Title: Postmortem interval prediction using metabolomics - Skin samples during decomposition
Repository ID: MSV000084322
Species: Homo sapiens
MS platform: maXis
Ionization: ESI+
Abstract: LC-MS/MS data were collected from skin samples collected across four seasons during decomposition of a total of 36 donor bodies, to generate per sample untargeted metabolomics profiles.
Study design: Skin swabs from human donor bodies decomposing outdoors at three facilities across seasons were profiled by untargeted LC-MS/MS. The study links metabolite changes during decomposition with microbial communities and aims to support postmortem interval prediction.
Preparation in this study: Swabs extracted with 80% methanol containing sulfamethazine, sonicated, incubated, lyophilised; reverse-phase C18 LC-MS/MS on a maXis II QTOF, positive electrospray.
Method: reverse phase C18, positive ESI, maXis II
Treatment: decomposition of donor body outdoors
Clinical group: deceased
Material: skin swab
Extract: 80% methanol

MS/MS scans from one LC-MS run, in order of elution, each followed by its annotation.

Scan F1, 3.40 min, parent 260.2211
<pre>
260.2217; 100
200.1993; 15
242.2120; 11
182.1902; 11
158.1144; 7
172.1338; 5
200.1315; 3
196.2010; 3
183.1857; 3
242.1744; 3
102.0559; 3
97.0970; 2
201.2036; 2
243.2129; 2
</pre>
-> Composition C14H30NO3+; not identified further. Confidence 0.92.
Fragment ions: 102.0559: C4H8NO2+; 172.1338: C9H18NO2+; 182.1902: C12H24N+; 200.1993: C12H26NO+; 242.2120: C14H28NO2+; 260.2217: C14H30NO3+ (precursor)

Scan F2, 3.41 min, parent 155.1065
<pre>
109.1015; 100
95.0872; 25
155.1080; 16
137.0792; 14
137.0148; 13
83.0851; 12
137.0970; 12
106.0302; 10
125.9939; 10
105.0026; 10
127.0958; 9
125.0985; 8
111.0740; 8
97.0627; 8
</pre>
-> C9H15O2+; most likely C9H14O2 as [M+H]+. No structure assigned. Confidence 0.91.
Fragment ions: 83.0851: C6H11+; 95.0872: C7H11+; 109.1015: C8H13+; 137.0970: C9H13O+; 155.1080: C9H15O2+ (precursor)

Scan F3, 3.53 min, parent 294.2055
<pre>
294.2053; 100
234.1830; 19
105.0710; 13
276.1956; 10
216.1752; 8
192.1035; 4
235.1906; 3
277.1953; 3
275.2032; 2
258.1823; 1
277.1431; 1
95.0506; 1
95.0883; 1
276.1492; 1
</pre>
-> Composition C17H28NO3+; not identified further. Confidence 1.00.
Fragment ions: 95.0506: C6H7O+; 105.0710: C8H9+; 192.1035: C11H14NO2+; 216.1752: C15H22N+; 234.1830: C15H24NO+; 276.1956: C17H26NO2+; 294.2053: C17H28NO3+ (precursor)

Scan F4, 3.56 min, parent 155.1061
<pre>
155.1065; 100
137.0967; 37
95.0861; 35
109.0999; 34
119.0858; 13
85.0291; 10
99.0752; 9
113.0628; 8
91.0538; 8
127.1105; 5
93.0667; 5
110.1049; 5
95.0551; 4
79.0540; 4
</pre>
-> Composition C9H15O2+; not identified further. Confidence 1.00.
Fragment ions: 79.0540: C6H7+; 85.0291: C4H5O2+; 91.0538: C7H7+; 95.0861: C7H11+; 109.0999: C8H13+; 119.0858: C9H11+; 127.1105: C8H15O+; 137.0967: C9H13O+; 155.1065: C9H15O2+ (precursor)

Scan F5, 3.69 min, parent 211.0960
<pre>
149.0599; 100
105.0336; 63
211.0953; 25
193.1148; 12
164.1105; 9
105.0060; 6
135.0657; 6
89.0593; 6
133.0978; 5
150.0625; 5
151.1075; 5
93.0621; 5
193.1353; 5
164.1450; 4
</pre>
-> C11H15O4+; most likely C11H14O4 as [M+H]+. No structure assigned. Likely class: Benzene and substituted derivatives. Confidence 0.91.
Chance of each structure for C11H14O4 [M+H]+: 2-(2-Hydroxyethoxy)ethyl benzoate, O=C(OCCOCCO)c1ccccc1, p=0.45; 2-(methoxymethoxy)ethyl benzoate, COCOCCOC(=O)c1ccccc1, p=0.07; not listed, p=0.48
Fragment ions: 89.0593: C4H9O2+; 105.0336: C7H5O+; 135.0657: C5H11O4+; 149.0599: C9H9O2+; 211.0953: C11H15O4+ (precursor)

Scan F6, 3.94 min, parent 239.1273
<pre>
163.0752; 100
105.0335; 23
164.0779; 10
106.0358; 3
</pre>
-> C13H19O4+; most likely C13H18O4 as [M+H]+. No structure assigned. Likely class: Benzene and substituted derivatives. Confidence 1.00.
Chance of each structure for C13H18O4 [M+H]+: 1-(2-hydroxypropoxy)propan-2-yl benzoate, CC(O)COCC(C)OC(=O)c1ccccc1, p=0.30; 3-(3-hydroxypropoxy)propyl benzoate, O=C(OCCCOCCCO)c1ccccc1, p=0.12; 2-(2-hydroxypropoxy)propyl benzoate, CC(O)COC(C)COC(=O)c1ccccc1, p=0.06; 1-(1-hydroxypropan-2-yloxy)propan-2-yl benzoate, CC(CO)OCC(C)OC(=O)c1ccccc1, p=0.06; 2-(1-hydroxypropan-2-yloxy)propyl benzoate, CC(CO)OC(C)COC(=O)c1ccccc1, p=0.03; not listed, p=0.43
Fragment ions: 105.0335: C7H5O+; 163.0752: C10H11O2+

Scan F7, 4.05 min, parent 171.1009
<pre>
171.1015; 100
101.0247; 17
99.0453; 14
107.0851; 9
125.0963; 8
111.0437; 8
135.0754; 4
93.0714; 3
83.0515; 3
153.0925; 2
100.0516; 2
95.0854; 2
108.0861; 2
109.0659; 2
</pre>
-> Composition C9H15O3+; not identified further. Confidence 1.00.
Fragment ions: 93.0714: C7H9+; 95.0854: C7H11+; 99.0453: C5H7O2+; 101.0247: C4H5O3+; 107.0851: C8H11+; 109.0659: C7H9O+; 111.0437: C6H7O2+; 125.0963: C8H13O+; 153.0925: C9H13O2+; 171.1015: C9H15O3+ (precursor)

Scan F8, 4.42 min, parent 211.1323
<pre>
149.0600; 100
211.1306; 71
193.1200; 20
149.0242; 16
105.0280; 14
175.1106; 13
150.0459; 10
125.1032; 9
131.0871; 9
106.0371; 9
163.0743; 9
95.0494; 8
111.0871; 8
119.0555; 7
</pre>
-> Composition C12H19O3+; not identified further. Confidence 0.90.
Fragment ions: 95.0494: C6H7O+; 131.0871: C10H11+; 149.0600: C9H9O2+; 163.0743: C10H11O2+; 175.1106: C12H15O+; 211.1306: C12H19O3+ (precursor)

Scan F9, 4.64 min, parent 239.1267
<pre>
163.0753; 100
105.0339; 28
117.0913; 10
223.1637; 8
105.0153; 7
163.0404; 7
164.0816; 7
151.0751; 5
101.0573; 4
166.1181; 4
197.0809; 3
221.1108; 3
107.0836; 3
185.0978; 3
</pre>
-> C13H19O4+; most likely C13H18O4 as [M+H]+. No structure assigned. Likely class: Benzene and substituted derivatives. Confidence 0.95.
Chance of each structure for C13H18O4 [M+H]+: 1-(2-hydroxypropoxy)propan-2-yl benzoate, CC(O)COCC(C)OC(=O)c1ccccc1, p=0.30; 3-(3-hydroxypropoxy)propyl benzoate, O=C(OCCCOCCCO)c1ccccc1, p=0.12; 2-(2-hydroxypropoxy)propyl benzoate, CC(O)COC(C)COC(=O)c1ccccc1, p=0.06; 1-(1-hydroxypropan-2-yloxy)propan-2-yl benzoate, CC(CO)OCC(C)OC(=O)c1ccccc1, p=0.06; 2-(1-hydroxypropan-2-yloxy)propyl benzoate, CC(CO)OC(C)COC(=O)c1ccccc1, p=0.03; not listed, p=0.43
Fragment ions: 105.0339: C7H5O+; 117.0913: C6H13O2+; 151.0751: C9H11O2+; 163.0753: C10H11O2+

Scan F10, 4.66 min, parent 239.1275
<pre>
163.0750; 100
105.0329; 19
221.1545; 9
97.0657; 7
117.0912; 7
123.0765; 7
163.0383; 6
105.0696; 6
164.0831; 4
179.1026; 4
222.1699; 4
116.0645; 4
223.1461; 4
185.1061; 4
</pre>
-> C13H19O4+; most likely C13H18O4 as [M+H]+. No structure assigned. Likely class: Benzene and substituted derivatives. Confidence 0.92.
Chance of each structure for C13H18O4 [M+H]+: 1-(2-hydroxypropoxy)propan-2-yl benzoate, CC(O)COCC(C)OC(=O)c1ccccc1, p=0.30; 3-(3-hydroxypropoxy)propyl benzoate, O=C(OCCCOCCCO)c1ccccc1, p=0.12; 2-(2-hydroxypropoxy)propyl benzoate, CC(O)COC(C)COC(=O)c1ccccc1, p=0.06; 1-(1-hydroxypropan-2-yloxy)propan-2-yl benzoate, CC(CO)OCC(C)OC(=O)c1ccccc1, p=0.06; 2-(1-hydroxypropan-2-yloxy)propyl benzoate, CC(CO)OC(C)COC(=O)c1ccccc1, p=0.03; not listed, p=0.43
Fragment ions: 97.0657: C6H9O+; 105.0329: C7H5O+; 105.0696: C8H9+; 117.0912: C6H13O2+; 163.0750: C10H11O2+

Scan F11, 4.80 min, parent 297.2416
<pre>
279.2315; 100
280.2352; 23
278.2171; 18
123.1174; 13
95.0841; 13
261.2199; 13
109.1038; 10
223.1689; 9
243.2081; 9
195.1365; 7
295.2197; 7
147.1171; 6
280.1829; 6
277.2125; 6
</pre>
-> Composition C18H33O3+; not identified further. Confidence 1.00.
Fragment ions: 95.0841: C7H11+; 123.1174: C9H15+; 147.1171: C11H15+; 195.1365: C12H19O2+; 223.1689: C14H23O2+; 261.2199: C18H29O+; 279.2315: C18H31O2+

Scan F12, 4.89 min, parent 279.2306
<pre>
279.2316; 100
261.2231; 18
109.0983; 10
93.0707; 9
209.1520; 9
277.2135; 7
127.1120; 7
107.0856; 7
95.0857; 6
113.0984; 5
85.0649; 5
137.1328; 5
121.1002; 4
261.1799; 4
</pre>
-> Composition C18H31O2+; not identified further. Confidence 1.00.
Fragment ions: 85.0649: C5H9O+; 93.0707: C7H9+; 95.0857: C7H11+; 107.0856: C8H11+; 121.1002: C9H13+; 127.1120: C8H15O+; 137.1328: C10H17+; 209.1520: C13H21O2+; 261.2231: C18H29O+; 279.2316: C18H31O2+ (precursor)

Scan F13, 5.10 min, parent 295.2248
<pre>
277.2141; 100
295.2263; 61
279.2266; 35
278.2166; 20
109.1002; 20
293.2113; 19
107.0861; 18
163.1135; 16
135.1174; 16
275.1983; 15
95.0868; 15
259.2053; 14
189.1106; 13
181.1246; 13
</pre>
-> Composition C18H31O3+; not identified further. Confidence 0.99.
Fragment ions: 95.0868: C7H11+; 107.0861: C8H11+; 109.1002: C8H13+; 135.1174: C10H15+; 163.1135: C11H15O+; 259.2053: C18H27O+; 277.2141: C18H29O2+; 295.2263: C18H31O3+ (precursor)

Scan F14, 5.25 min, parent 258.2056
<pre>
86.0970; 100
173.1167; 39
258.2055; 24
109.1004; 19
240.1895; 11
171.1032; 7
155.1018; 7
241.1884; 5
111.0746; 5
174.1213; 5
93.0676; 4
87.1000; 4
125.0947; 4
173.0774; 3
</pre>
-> C14H28NO3+; most likely C14H27NO3 as [M+H]+. No structure assigned. Confidence 0.91.
Fragment ions: 86.0970: C5H12N+; 109.1004: C8H13+; 171.1032: C9H15O3+; 173.1167: C9H17O3+; 258.2055: C14H28NO3+ (precursor)

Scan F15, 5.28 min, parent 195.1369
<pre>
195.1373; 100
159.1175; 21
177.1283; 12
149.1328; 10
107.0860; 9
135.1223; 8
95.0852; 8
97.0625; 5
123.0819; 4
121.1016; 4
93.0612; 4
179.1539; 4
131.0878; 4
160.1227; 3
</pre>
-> Composition C12H19O2+; not identified further. Confidence 0.99.
Fragment ions: 95.0852: C7H11+; 107.0860: C8H11+; 121.1016: C9H13+; 123.0819: C8H11O+; 149.1328: C11H17+; 159.1175: C12H15+; 177.1283: C12H17O+; 195.1373: C12H19O2+ (precursor)

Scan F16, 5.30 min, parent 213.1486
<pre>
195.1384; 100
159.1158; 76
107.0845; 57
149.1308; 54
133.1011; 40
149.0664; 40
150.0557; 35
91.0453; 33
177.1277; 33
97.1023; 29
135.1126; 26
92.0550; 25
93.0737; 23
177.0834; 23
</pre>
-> Composition C12H21O3+; not identified further. Confidence 0.99.
Fragment ions: 97.1023: C7H13+; 107.0845: C8H11+; 133.1011: C10H13+; 149.1308: C11H17+; 159.1158: C12H15+; 177.1277: C12H17O+; 195.1384: C12H19O2+

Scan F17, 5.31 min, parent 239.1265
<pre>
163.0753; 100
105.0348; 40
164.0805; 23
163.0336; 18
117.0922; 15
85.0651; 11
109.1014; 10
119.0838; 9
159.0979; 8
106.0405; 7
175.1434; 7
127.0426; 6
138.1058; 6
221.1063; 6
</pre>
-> C13H19O4+; most likely C13H18O4 as [M+H]+. No structure assigned. Likely class: Benzene and substituted derivatives. Confidence 0.94.
Chance of each structure for C13H18O4 [M+H]+: 1-(2-hydroxypropoxy)propan-2-yl benzoate, CC(O)COCC(C)OC(=O)c1ccccc1, p=0.30; 3-(3-hydroxypropoxy)propyl benzoate, O=C(OCCCOCCCO)c1ccccc1, p=0.12; 2-(2-hydroxypropoxy)propyl benzoate, CC(O)COC(C)COC(=O)c1ccccc1, p=0.06; 1-(1-hydroxypropan-2-yloxy)propan-2-yl benzoate, CC(CO)OCC(C)OC(=O)c1ccccc1, p=0.06; 2-(1-hydroxypropan-2-yloxy)propyl benzoate, CC(CO)OC(C)COC(=O)c1ccccc1, p=0.03; not listed, p=0.43
Fragment ions: 85.0651: C5H9O+; 105.0348: C7H5O+; 109.1014: C8H13+; 117.0922: C6H13O2+; 163.0753: C10H11O2+

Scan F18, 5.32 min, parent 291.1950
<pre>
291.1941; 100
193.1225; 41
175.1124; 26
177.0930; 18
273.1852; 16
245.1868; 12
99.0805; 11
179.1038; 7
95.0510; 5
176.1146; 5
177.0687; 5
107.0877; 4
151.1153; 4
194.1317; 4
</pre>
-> Composition C18H27O3+; not identified further. Confidence 0.99.
Fragment ions: 99.0805: C6H11O+; 175.1124: C12H15O+; 177.0930: C11H13O2+; 193.1225: C12H17O2+; 273.1852: C18H25O2+; 291.1941: C18H27O3+ (precursor)

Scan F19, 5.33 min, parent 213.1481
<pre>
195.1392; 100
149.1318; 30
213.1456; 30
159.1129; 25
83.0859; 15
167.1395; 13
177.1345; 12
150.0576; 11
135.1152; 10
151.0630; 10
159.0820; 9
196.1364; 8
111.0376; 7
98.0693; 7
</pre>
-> Composition C12H21O3+; not identified further. Confidence 0.99.
Fragment ions: 83.0859: C6H11+; 135.1152: C10H15+; 149.1318: C11H17+; 195.1392: C12H19O2+

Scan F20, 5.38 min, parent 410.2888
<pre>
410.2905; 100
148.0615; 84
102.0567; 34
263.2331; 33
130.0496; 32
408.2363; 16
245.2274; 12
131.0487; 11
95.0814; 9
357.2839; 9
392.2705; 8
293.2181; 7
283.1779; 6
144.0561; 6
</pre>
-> C23H40NO5+; most likely C23H39NO5 as [M+H]+. No structure assigned. Likely class: Carboxylic acids and derivatives. Confidence 0.96.
Fragment ions: 102.0567: C4H8NO2+; 130.0496: C5H8NO3+; 131.0487: C9H7O+; 148.0615: C5H10NO4+; 245.2274: C18H29+; 410.2905: C23H40NO5+ (precursor)

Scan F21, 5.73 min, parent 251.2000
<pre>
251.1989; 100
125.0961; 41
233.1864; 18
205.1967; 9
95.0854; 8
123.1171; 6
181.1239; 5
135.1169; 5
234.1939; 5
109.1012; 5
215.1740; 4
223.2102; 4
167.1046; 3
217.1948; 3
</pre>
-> Composition C16H27O2+; not identified further. Confidence 0.99.
Chance of each structure for C16H26O2 [M+H]+: Sclareolide, CC1(C)CCCC2(C)C1CCC1(C)OC(=O)CC12, p=0.10; not listed, p=0.90
Fragment ions: 95.0854: C7H11+; 109.1012: C8H13+; 123.1171: C9H15+; 125.0961: C8H13O+; 135.1169: C10H15+; 181.1239: C11H17O2+; 205.1967: C15H25+; 251.1989: C16H27O2+ (precursor)

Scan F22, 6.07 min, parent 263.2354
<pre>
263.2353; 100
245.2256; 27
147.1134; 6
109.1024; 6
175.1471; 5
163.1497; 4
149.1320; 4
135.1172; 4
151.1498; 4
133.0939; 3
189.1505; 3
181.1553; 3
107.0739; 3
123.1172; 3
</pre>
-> Composition C18H31O+; not identified further. Confidence 0.99.
Fragment ions: 109.1024: C8H13+; 123.1172: C9H15+; 135.1172: C10H15+; 149.1320: C11H17+; 151.1498: C11H19+; 163.1497: C12H19+; 175.1471: C13H19+; 245.2256: C18H29+; 263.2353: C18H31O+ (precursor)

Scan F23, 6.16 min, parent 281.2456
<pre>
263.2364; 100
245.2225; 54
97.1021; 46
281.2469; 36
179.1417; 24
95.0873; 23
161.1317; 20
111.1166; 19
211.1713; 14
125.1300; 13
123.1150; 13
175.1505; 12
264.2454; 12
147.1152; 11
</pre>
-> Composition C18H33O2+; not identified further. Likely class: Fatty Acyls. Confidence 1.00.
Fragment ions: 95.0873: C7H11+; 97.1021: C7H13+; 111.1166: C8H15+; 147.1152: C11H15+; 179.1417: C12H19O+; 211.1713: C13H23O2+; 263.2364: C18H31O+; 281.2469: C18H33O2+ (precursor)

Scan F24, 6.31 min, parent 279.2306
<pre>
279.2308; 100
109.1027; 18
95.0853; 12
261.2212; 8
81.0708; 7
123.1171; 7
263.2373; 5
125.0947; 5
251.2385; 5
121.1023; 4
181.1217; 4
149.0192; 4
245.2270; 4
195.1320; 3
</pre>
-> Composition C18H31O2+; not identified further. Confidence 1.00.
Fragment ions: 81.0708: C6H9+; 95.0853: C7H11+; 109.1027: C8H13+; 121.1023: C9H13+; 123.1171: C9H15+; 125.0947: C8H13O+; 181.1217: C11H17O2+; 251.2385: C17H31O+; 261.2212: C18H29O+; 279.2308: C18H31O2+ (precursor)

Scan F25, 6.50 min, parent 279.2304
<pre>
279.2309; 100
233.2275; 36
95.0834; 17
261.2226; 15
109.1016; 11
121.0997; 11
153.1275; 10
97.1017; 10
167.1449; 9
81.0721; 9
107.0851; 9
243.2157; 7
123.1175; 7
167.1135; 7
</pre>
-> Composition C18H31O2+; not identified further. Confidence 1.00.
Fragment ions: 97.1017: C7H13+; 107.0851: C8H11+; 109.1016: C8H13+; 121.0997: C9H13+; 123.1175: C9H15+; 153.1275: C10H17O+; 167.1449: C11H19O+; 233.2275: C17H29+; 261.2226: C18H29O+; 279.2309: C18H31O2+ (precursor)

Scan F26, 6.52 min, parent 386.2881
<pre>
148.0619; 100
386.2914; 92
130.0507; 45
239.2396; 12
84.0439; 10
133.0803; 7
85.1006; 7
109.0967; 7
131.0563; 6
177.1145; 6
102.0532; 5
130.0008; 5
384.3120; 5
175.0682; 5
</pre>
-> C21H40NO5+; most likely C21H39NO5 as [M+H]+. No structure assigned. Likely class: Carboxylic acids and derivatives. Confidence 0.96.
Chance of each structure for C21H39NO5 [M+H]+: N-Palmitoyl glutamic acid, CCCCCCCCCCCCCCCC(=O)NC(CCC(=O)O)C(=O)O, p=0.40; not listed, p=0.60
Fragment ions: 84.0439: C4H6NO+; 85.1006: C6H13+; 102.0532: C4H8NO2+; 130.0507: C5H8NO3+; 148.0619: C5H10NO4+; 239.2396: C16H31O+; 386.2914: C21H40NO5+ (precursor)

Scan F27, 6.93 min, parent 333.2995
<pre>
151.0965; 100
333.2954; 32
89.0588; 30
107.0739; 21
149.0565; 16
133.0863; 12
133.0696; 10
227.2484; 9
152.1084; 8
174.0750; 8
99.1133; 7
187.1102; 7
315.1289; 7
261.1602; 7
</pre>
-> C19H41O4+; most likely C19H40O4 as [M+H]+. No structure assigned. Likely class: Organooxygen compounds. Confidence 0.91.
Chance of each structure for C19H40O4 [M+H]+: 2-[2-(2-tridecoxyethoxy)ethoxy]ethanol, CCCCCCCCCCCCCOCCOCCOCCO, p=0.45; 2-[2-(2-tridecan-6-yloxyethoxy)ethoxy]ethanol, CCCCCCCC(CCCCC)OCCOCCOCCO, p=0.05; 2-[2-[2-(2-pentyloctoxy)ethoxy]ethoxy]ethanol, CCCCCCC(CCCCC)COCCOCCOCCO, p=0.04; 2-[2-(2-tridecan-5-yloxyethoxy)ethoxy]ethanol, CCCCCCCCC(CCCC)OCCOCCOCCO, p=0.03; not listed, p=0.43
Fragment ions: 151.0965: C6H15O4+

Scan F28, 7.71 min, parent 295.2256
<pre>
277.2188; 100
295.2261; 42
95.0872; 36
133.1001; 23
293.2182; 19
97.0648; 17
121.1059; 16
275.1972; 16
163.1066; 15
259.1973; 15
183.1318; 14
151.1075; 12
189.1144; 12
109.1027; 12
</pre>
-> Composition C18H31O3+; not identified further. Confidence 0.98.
Fragment ions: 95.0872: C7H11+; 97.0648: C6H9O+; 109.1027: C8H13+; 133.1001: C10H13+; 277.2188: C18H29O2+; 295.2261: C18H31O3+ (precursor)

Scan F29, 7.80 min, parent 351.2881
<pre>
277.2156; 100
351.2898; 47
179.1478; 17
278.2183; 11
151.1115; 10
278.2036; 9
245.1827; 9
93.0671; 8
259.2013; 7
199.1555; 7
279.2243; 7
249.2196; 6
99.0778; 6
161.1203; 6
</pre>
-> Composition C22H39O3+; not identified further. Confidence 0.91.
Fragment ions: 151.1115: C10H15O+; 249.2196: C17H29O+; 277.2156: C18H29O2+; 351.2898: C22H39O3+ (precursor)

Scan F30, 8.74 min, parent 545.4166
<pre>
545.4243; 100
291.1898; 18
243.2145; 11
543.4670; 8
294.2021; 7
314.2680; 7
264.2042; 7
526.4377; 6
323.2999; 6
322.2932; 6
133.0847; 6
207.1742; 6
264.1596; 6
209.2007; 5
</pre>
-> Unassigned.

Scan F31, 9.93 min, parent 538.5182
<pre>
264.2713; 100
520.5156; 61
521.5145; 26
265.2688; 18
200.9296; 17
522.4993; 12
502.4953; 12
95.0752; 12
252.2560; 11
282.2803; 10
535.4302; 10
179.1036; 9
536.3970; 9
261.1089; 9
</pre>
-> Lipid: Cer 18:1;O2/16:0 (C34H67NO3, [M+H]+).
Fragment ions: 264.2713: C18H34N+; 282.2803: C18H36NO+; 502.4953: C34H64NO+
